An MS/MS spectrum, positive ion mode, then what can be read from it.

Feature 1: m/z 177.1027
30-100%: [80.0501 [C5H6N+] 98.0599 [C5H8NO+] 118.0637 177.1039 [C10H13N2O+ precursor]]
10-30%: [91.0542 [C7H7+] 92.0520 106.0660 [C7H8N+] 111.0094 120.0812 [C8H10N+] 146.0621]
0-10%: [57.9585 79.0528 [C6H7+] 95.0514 99.0659 110.9492 110.9723 116.0464 116.0785 117.0570 119.0585 121.0866 123.0420 128.0623 130.0659 [C9H8N+] 132.0864 134.0607 [C8H8NO+] 135.0962 149.0696 159.0925 [C10H11N2+] 161.0201 162.9861 174.9642]
Annotation: C10H13N2O+; most likely C10H12N2O as [M+H]+. No structure assigned. Class: Pyridines and derivatives. Retention time: 0.4 min.
Candidates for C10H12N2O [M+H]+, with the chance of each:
- cotinine, CN1C(=O)CCC1c1cccnc1: 0.28
- none of these: 0.72

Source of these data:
Source: Homo sapiens
Mass spectrometer: maXis
Material: breast milk
Method: RPLC positive mode, maXis impact HD
Data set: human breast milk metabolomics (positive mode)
Keywords: breast milk, prenatal, drugs
Repository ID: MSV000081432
